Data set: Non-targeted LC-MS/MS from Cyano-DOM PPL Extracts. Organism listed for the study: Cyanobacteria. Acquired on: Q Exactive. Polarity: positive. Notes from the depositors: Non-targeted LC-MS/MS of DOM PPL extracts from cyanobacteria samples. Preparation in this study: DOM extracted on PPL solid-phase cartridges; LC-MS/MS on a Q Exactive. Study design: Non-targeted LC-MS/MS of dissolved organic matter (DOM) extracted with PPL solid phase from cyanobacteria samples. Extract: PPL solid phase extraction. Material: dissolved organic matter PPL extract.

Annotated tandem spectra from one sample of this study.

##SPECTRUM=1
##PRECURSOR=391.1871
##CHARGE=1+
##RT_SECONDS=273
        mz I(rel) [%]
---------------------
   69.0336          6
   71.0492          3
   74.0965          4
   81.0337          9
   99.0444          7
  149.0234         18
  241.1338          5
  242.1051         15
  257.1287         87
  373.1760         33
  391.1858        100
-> Likely formula C20H26N2O6 ([M+H]+, ion C20H27N2O6+). Confidence 0.88.
Annotated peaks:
  391.1858 C20H27N2O6+ precursor
  373.1760 C20H25N2O5+ (H2O lost)
  257.1287 C15H17N2O2+
  242.1051 C14H14N2O2+•
  241.1338 C15H17N2O+
  149.0234 C8H5O3+
  99.0444 C5H7O2+
  81.0337 C5H5O+
  74.0965 C4H12N+
  69.0336 C4H5O+

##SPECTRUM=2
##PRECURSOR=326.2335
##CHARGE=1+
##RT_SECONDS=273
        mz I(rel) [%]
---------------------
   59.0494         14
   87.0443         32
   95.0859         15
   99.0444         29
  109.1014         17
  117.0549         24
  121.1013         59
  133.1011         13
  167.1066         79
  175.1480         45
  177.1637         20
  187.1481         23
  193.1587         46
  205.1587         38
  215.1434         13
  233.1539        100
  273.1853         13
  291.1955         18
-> Composition C18H32NO4+; not identified further. Confidence 0.94.
Annotated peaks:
  291.1955 C18H27O3+ (H2O + NH3 lost)
  273.1853 C18H25O2+ (2 H2O + NH3 lost)
  233.1539 C15H21O2+ (C3H11NO2 lost)
  215.1434 C15H19O+
  205.1587 C14H21O+
  193.1587 C13H21O+
  177.1637 C13H21+
  175.1480 C13H19+
  167.1066 C10H15O2+
  133.1011 C10H13+
  121.1013 C9H13+
  117.0549 C5H9O3+
  109.1014 C8H13+
  99.0444 C5H7O2+
  95.0859 C7H11+
  87.0443 C4H7O2+
  59.0494 C3H7O+

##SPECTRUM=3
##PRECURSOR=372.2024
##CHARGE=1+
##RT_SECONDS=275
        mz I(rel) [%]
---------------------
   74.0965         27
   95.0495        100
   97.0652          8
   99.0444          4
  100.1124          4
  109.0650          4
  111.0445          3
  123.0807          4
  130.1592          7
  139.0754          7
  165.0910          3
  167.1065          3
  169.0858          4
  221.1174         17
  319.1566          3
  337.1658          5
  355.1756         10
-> Composition C18H30NO7+; not identified further. Confidence 0.99.
Annotated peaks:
  355.1756 C18H27O7+ (NH3 lost)
  337.1658 C18H25O6+ (H2O + NH3 lost)
  221.1174 C13H17O3+
  169.0858 C9H13O3+
  139.0754 C8H11O2+
  123.0807 C8H11O+
  97.0652 C6H9O+
  95.0495 C6H7O+

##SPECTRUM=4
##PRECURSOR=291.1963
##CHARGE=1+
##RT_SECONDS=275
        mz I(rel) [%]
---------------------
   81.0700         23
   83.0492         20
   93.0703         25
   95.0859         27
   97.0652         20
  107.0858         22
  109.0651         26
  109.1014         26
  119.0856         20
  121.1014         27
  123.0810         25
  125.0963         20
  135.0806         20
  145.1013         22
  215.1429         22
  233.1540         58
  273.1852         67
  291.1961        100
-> Composition C18H27O3+; not identified further. Confidence 1.00.
Annotated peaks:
  291.1961 C18H27O3+ precursor
  273.1852 C18H25O2+ (H2O lost)
  233.1540 C15H21O2+ (C3H6O lost)
  215.1429 C15H19O+ (C3H8O2 lost)
  145.1013 C11H13+
  135.0806 C9H11O+
  125.0963 C8H13O+
  123.0810 C8H11O+
  121.1014 C9H13+
  119.0856 C9H11+
  109.1014 C8H13+
  109.0651 C7H9O+
  107.0858 C8H11+
  97.0652 C6H9O+
  95.0859 C7H11+
  93.0703 C7H9+
  83.0492 C5H7O+
  81.0700 C6H9+

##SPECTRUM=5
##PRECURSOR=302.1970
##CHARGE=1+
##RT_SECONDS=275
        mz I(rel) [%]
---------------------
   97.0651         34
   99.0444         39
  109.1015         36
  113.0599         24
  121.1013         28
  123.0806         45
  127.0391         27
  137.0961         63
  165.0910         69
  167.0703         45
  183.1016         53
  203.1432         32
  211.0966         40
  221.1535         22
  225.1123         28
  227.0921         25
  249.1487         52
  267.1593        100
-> Composition C15H28NO5+; not identified further. Confidence 1.00.
Annotated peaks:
  267.1593 C15H23O4+ (H2O + NH3 lost)
  249.1487 C15H21O3+ (2 H2O + NH3 lost)
  225.1123 C12H17O4+ (C3H11NO lost)
  221.1535 C14H21O2+ (CH7NO3 lost)
  203.1432 C14H19O+ (CH9NO4 lost)
  183.1016 C10H15O3+
  165.0910 C10H13O2+
  137.0961 C9H13O+
  127.0391 C6H7O3+
  123.0806 C8H11O+
  121.1013 C9H13+
  113.0599 C6H9O2+
  109.1015 C8H13+
  99.0444 C5H7O2+
  97.0651 C6H9O+

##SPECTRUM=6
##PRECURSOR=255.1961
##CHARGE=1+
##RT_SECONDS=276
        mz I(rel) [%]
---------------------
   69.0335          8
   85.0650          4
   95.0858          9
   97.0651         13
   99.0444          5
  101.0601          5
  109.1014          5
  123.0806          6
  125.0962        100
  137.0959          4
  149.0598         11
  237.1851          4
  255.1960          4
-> Composition C15H27O3+; not identified further. Confidence 1.00.
Annotated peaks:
  255.1960 C15H27O3+ precursor
  237.1851 C15H25O2+ (H2O lost)
  125.0962 C8H13O+
  123.0806 C8H11O+
  109.1014 C8H13+
  101.0601 C5H9O2+
  99.0444 C5H7O2+
  97.0651 C6H9O+
  95.0858 C7H11+
  69.0335 C4H5O+

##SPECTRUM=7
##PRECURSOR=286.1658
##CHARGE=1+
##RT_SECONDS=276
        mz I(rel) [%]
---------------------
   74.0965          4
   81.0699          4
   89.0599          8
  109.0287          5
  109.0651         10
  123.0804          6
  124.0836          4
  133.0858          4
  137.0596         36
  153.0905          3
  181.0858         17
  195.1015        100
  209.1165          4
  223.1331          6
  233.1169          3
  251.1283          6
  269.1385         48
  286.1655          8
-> Likely formula C14H20O5 ([M+NH4]+, ion C14H24NO5+). Confidence 0.95.
Annotated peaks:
  286.1655 C14H24NO5+ precursor
  269.1385 C14H21O5+ (NH3 lost)
  251.1283 C14H19O4+ (H2O + NH3 lost)
  223.1331 C13H19O3+ (CH5NO2 lost)
  195.1015 C11H15O3+ (C3H9NO2 lost)
  181.0858 C10H13O3+
  137.0596 C8H9O2+
  133.0858 C6H13O3+
  123.0804 C8H11O+
  109.0651 C7H9O+
  109.0287 C6H5O2+
  89.0599 C4H9O2+

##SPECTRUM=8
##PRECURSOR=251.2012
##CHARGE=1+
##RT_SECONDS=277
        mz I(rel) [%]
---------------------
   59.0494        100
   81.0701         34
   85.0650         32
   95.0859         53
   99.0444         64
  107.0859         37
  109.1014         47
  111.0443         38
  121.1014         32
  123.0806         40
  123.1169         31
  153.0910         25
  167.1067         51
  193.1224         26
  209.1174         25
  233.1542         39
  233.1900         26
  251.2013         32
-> Composition C16H27O2+; not identified further. Confidence 1.00.
Annotated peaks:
  251.2013 C16H27O2+ precursor
  233.1900 C16H25O+ (H2O lost)
  193.1224 C12H17O2+ (C4H10 lost)
  167.1067 C10H15O2+ (C6H12 lost)
  153.0910 C9H13O2+ (C7H14 lost)
  123.1169 C9H15+
  123.0806 C8H11O+
  121.1014 C9H13+
  111.0443 C6H7O2+
  109.1014 C8H13+
  107.0859 C8H11+
  99.0444 C5H7O2+
  95.0859 C7H11+
  85.0650 C5H9O+
  81.0701 C6H9+
  59.0494 C3H7O+
